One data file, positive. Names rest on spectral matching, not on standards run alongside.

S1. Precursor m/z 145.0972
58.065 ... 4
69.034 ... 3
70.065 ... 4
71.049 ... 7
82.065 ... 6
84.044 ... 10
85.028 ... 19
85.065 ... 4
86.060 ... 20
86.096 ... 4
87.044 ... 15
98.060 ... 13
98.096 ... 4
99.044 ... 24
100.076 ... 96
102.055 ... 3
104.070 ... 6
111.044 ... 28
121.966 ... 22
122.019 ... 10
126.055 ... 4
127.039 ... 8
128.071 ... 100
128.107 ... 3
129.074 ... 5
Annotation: The ion is C6H13N2O2+. Confidence 1.00. Retention 0.4 min.
Peak formulas, by exact mass: 58.065: C3H8N+ (loss of C3H5NO2); 71.049: C4H7O+ (loss of C2H6N2O); 82.065: C5H8N+ (loss of CH5NO2); 84.044: C4H6NO+ (loss of C2H7NO); 85.028: C4H5O2+ (loss of C2H8N2); 86.060: C4H8NO+ (loss of C2H5NO); 86.096: C5H12N+ (loss of CHNO2); 87.044: C4H7O2+ (loss of C2H6N2); 98.060: C5H8NO+ (loss of CH5NO); 99.044: C5H7O2+ (loss of CH6N2); 100.076: C5H10NO+ (loss of CH3NO); 104.070: C4H10NO2+ (loss of C2H3N); 128.071: C6H10NO2+ (loss of NH3)

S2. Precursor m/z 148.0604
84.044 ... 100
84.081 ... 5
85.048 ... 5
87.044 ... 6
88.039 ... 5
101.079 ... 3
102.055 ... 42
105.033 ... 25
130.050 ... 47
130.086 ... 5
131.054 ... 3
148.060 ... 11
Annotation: glutamic acid, C5H9NO4, [M+H]+, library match (level 2). SMILES NC(CCC(=O)O)C(=O)O. Class: Carboxylic acids and derivatives. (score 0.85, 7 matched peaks). Retention 0.3 min.
Peak formulas, by exact mass: 84.044: C4H6NO+ (loss of CH2O2 + H2O); 102.055: C4H8NO2+ (loss of CH2O2); 130.050: C5H8NO3+ (loss of H2O); 148.060: C5H10NO4+ precursor

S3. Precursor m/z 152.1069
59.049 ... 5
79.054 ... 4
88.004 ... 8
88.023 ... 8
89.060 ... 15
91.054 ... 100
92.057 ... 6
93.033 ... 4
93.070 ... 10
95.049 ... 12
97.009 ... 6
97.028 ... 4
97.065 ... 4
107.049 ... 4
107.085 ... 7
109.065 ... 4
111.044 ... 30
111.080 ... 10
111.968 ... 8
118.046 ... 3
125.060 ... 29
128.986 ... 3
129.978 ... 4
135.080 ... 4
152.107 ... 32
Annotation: The ion is C9H14NO+. Confidence 1.00. Retention 0.7 min.
Peak formulas, by exact mass: 59.049: C3H7O+ (loss of C6H7N); 91.054: C7H7+ (loss of C2H7NO); 93.070: C7H9+ (loss of C2H5NO); 95.049: C6H7O+ (loss of C3H7N); 107.049: C7H7O+ (loss of C2H7N); 107.085: C8H11+ (loss of CH3NO); 109.065: C7H9O+ (loss of C2H5N); 111.080: C7H11O+ (loss of C2H3N); 135.080: C9H11O+ (loss of NH3); 152.107: C9H14NO+ precursor

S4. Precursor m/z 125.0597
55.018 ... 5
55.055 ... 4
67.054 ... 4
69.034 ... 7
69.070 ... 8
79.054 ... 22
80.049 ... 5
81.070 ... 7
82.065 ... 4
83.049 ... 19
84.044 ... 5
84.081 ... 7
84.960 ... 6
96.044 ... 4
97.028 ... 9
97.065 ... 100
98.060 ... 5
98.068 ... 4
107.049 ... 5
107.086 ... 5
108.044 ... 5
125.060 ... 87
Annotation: The ion is C7H9O2+. Confidence 0.94. Retention 0.5 min.
Peak formulas, by exact mass: 55.018: C3H3O+ (loss of C4H6O); 55.055: C4H7+ (loss of C3H2O2); 69.034: C4H5O+ (loss of C3H4O); 69.070: C5H9+ (loss of C2O2); 79.054: C6H7+ (loss of CH2O2); 81.070: C6H9+ (loss of CO2); 83.049: C5H7O+ (loss of C2H2O); 97.028: C5H5O2+ (loss of C2H4); 97.065: C6H9O+ (loss of CO); 107.049: C7H7O+ (loss of H2O); 125.060: C7H9O2+ precursor

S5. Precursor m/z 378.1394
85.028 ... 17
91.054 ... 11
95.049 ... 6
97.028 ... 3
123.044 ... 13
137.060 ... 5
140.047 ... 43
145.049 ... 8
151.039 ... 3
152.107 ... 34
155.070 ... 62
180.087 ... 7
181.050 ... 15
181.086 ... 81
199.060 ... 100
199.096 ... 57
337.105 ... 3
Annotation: The ion is C15H24NO10+. Likely class: Tannins. Confidence 1.00. Retention 0.7 min.
Peak formulas, by exact mass: 85.028: C4H5O2+; 91.054: C7H7+; 95.049: C6H7O+; 123.044: C7H7O2+; 137.060: C8H9O2+; 140.047: C7H8O3+•; 145.049: C6H9O4+; 152.107: C9H14NO+; 155.070: C8H11O3+; 180.087: C6H14NO5+ (loss of C9H10O5); 181.050: C9H9O4+ (loss of C6H15NO6); 181.086: C10H13O3+ (loss of C5H11NO7); 199.060: C9H11O5+ (loss of C6H13NO5); 199.096: C10H15O4+ (loss of C5H9NO6)

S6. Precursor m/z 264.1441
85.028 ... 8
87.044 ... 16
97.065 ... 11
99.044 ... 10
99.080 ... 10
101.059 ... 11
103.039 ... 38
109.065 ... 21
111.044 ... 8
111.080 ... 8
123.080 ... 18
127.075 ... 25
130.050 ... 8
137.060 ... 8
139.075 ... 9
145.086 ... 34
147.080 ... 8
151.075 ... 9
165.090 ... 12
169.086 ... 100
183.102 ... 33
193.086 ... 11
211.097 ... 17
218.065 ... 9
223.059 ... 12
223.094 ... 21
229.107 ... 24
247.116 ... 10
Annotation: Ion C11H22NO6+, likely [M+NH4]+ of C11H18O6; structure open. Confidence 0.94. Retention 0.6 min.
Peak formulas, by exact mass: 85.028: C4H5O2+ (loss of C7H17NO4); 87.044: C4H7O2+ (loss of C7H15NO4); 97.065: C6H9O+ (loss of C5H13NO5); 99.044: C5H7O2+ (loss of C6H15NO4); 99.080: C6H11O+ (loss of C5H11NO5); 101.059: C5H9O2+ (loss of C6H13NO4); 103.039: C4H7O3+ (loss of C7H15NO3); 109.065: C7H9O+ (loss of C4H13NO5); 111.044: C6H7O2+ (loss of C5H15NO4); 111.080: C7H11O+ (loss of C4H11NO5); 123.080: C8H11O+ (loss of C3H11NO5); 127.075: C7H11O2+ (loss of C4H11NO4); 137.060: C8H9O2+ (loss of C3H13NO4); 139.075: C8H11O2+ (loss of C3H11NO4); 145.086: C7H13O3+ (loss of C4H9NO3); 147.080: C10H11O+ (loss of CH11NO5); 151.075: C9H11O2+ (loss of C2H11NO4); 165.090: C10H13O2+ (loss of CH9NO4); 169.086: C9H13O3+ (loss of C2H9NO3); 183.102: C10H15O3+ (loss of CH7NO3); 193.086: C11H13O3+ (loss of H9NO3); 211.097: C11H15O4+ (loss of 2 H2O + NH3); 229.107: C11H17O5+ (loss of H2O + NH3)

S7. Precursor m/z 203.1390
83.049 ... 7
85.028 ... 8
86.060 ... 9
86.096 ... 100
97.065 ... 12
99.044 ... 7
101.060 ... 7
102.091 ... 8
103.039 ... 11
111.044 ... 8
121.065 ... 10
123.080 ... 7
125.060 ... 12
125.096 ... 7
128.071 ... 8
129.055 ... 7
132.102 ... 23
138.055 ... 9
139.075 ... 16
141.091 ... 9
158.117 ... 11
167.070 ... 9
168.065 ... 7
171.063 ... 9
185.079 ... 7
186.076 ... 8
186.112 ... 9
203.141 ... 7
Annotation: Ion C9H19N2O3+, likely [M+H]+ of C9H18N2O3; structure open. Confidence 0.92. Retention 0.4 min.
Peak formulas, by exact mass: 83.049: C5H7O+ (loss of C4H12N2O2); 85.028: C4H5O2+ (loss of C5H14N2O); 86.060: C4H8NO+ (loss of C5H11NO2); 86.096: C5H12N+ (loss of C4H7NO3); 97.065: C6H9O+ (loss of C3H10N2O2); 99.044: C5H7O2+ (loss of C4H12N2O); 101.060: C5H9O2+ (loss of C4H10N2O); 102.091: C5H12NO+ (loss of C4H7NO2); 103.039: C4H7O3+ (loss of C5H12N2); 111.044: C6H7O2+ (loss of C3H12N2O); 121.065: C8H9O+ (loss of CH10N2O2); 123.080: C8H11O+ (loss of CH8N2O2); 125.060: C7H9O2+ (loss of C2H10N2O); 125.096: C8H13O+ (loss of CH6N2O2); 128.071: C6H10NO2+ (loss of C3H9NO); 129.055: C6H9O3+ (loss of C3H10N2); 132.102: C6H14NO2+ (loss of C3H5NO); 139.075: C8H11O2+ (loss of CH8N2O); 141.091: C8H13O2+ (loss of CH6N2O); 158.117: C8H16NO2+ (loss of CH3NO); 186.112: C9H16NO3+ (loss of NH3); 203.141: C9H19N2O3+ precursor

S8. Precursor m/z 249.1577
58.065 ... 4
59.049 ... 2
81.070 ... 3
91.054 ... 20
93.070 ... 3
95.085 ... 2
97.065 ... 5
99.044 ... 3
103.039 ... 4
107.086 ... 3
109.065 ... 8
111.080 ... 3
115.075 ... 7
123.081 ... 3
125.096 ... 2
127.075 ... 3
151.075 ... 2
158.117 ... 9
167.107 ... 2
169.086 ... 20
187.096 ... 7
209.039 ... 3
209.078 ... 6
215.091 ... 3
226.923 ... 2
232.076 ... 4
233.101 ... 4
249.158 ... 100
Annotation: The ion is C12H22N2NaO2+. This ion alone may not settle the call. Confidence 0.93. Retention 0.8 min.
Peak formulas, by exact mass: 58.065: C3H8N+ (loss of C9H14NNaO2); 59.049: C3H7O+ (loss of C9H15N2NaO); 81.070: C6H9+ (loss of C6H13N2NaO2); 91.054: C7H7+ (loss of C5H15N2NaO2); 93.070: C7H9+ (loss of C5H13N2NaO2); 95.085: C7H11+ (loss of C5H11N2NaO2); 97.065: C6H9O+ (loss of C6H13N2NaO); 99.044: C5H7O2+ (loss of C7H15N2Na); 107.086: C8H11+ (loss of C4H11N2NaO2); 109.065: C7H9O+ (loss of C5H13N2NaO); 111.080: C7H11O+ (loss of C5H11N2NaO); 115.075: C6H11O2+ (loss of C6H11N2Na); 123.081: C8H11O+ (loss of C4H11N2NaO); 125.096: C8H13O+ (loss of C4H9N2NaO); 127.075: C7H11O2+ (loss of C5H11N2Na); 151.075: C9H11O2+ (loss of C3H11N2Na); 158.117: C8H16NO2+ (loss of C4H6NNa); 167.107: C10H15O2+ (loss of C2H7N2Na); 249.158: C12H22N2NaO2+ precursor

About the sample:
Source given for the study: built environment
Acquired on: Q Exactive
Preparation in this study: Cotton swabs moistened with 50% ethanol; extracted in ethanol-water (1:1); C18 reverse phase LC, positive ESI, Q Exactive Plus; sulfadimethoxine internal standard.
Method: C18 positive ESI Q Exactive Plus
Material: cloth surface swab
Surface location: floor_office
Setting: research building
Extract: 50% ethanol
Title: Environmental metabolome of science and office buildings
